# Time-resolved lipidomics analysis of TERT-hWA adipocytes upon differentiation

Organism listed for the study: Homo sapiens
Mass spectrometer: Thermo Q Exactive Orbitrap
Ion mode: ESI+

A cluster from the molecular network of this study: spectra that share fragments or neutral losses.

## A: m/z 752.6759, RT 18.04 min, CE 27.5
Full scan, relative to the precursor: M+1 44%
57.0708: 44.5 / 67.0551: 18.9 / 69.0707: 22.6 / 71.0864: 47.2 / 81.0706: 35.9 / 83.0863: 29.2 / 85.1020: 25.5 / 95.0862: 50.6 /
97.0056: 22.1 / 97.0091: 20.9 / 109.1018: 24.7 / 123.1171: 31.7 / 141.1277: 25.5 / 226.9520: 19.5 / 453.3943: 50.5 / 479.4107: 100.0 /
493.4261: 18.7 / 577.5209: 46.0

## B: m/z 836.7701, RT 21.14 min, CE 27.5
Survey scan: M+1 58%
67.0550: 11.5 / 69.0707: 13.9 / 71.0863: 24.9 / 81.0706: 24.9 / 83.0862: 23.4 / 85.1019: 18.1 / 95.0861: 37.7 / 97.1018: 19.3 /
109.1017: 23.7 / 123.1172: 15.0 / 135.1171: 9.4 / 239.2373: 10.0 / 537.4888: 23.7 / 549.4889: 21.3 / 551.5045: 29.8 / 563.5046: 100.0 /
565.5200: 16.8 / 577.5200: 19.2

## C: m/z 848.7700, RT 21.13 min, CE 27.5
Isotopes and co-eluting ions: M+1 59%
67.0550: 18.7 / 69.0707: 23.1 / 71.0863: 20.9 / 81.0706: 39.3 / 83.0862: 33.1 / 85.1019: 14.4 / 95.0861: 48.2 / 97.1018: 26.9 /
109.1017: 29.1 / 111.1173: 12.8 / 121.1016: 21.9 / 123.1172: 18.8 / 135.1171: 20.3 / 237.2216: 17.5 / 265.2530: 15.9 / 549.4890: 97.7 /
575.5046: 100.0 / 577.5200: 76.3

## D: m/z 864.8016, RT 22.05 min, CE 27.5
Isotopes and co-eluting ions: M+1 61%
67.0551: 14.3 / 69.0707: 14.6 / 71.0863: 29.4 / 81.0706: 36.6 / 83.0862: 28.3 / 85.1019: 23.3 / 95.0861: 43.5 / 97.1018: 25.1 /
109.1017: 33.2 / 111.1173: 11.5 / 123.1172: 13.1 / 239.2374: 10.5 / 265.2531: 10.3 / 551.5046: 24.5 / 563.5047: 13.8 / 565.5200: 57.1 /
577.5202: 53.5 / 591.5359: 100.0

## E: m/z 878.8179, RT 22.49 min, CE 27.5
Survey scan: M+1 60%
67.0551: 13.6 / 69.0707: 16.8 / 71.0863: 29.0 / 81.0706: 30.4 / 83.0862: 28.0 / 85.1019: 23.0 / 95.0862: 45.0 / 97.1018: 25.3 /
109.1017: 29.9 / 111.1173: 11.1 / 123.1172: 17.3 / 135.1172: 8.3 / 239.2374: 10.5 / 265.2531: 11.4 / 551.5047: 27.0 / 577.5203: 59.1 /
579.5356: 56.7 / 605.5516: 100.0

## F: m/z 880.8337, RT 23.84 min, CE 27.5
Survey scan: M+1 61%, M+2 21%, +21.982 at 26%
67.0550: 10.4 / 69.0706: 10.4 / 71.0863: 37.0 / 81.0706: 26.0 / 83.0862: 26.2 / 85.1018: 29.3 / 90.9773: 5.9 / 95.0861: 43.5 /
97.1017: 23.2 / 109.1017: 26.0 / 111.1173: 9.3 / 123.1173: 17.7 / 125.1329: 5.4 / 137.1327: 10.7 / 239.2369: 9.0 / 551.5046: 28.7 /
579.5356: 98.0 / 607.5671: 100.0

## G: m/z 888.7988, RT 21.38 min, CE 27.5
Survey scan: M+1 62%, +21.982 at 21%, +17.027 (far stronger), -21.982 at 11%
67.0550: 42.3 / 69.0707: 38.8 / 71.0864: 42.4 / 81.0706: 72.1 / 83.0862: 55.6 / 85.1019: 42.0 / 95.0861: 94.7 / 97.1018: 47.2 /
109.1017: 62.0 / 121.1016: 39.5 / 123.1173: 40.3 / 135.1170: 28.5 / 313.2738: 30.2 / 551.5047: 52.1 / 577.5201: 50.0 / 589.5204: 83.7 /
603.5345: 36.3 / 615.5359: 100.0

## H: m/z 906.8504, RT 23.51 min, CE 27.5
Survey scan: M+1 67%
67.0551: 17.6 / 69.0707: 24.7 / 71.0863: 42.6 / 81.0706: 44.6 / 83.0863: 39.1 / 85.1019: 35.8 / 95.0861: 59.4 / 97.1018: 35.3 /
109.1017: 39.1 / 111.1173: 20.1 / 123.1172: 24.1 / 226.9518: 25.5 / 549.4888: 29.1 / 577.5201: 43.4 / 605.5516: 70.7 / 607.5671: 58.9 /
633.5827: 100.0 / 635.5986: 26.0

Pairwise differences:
H - D: 42.0488 (+C3H6)
H - F: 26.0168 (+C2H2)
E - D: 14.0163 (+CH2)
D - B: 28.0315 (+C2H4)
G - D: 23.9972 (+C2)
D - A: 112.1257 (+C8H16)
E - C: 30.0479 (+C2H6)

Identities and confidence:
H: triacylglycerol; TG 54:1; C57H108O6; [M+NH4]+.
D: Lipid: TG 51:1 (C54H102O6, [M+NH4]+). Only the total of carbons and double bonds is known.
F: Lipid: TG 52:0 (C55H106O6, [M+NH4]+). Only the total of carbons and double bonds is known.
E: triacylglycerol; TG 52:1; C55H104O6; [M+NH4]+. Only the total of carbons and double bonds is known.
B: triacylglycerol; TG 49:1; C52H98O6; [M+NH4]+. Sum composition; the individual chains are not resolved.
G: triacylglycerol; TG 53:3; C56H102O6; [M+NH4]+.
A: Composition C46H90NO6+; not identified further. Likely class: Glycerolipids.
C: triacylglycerol; TG 50:2; C53H98O6; [M+NH4]+.
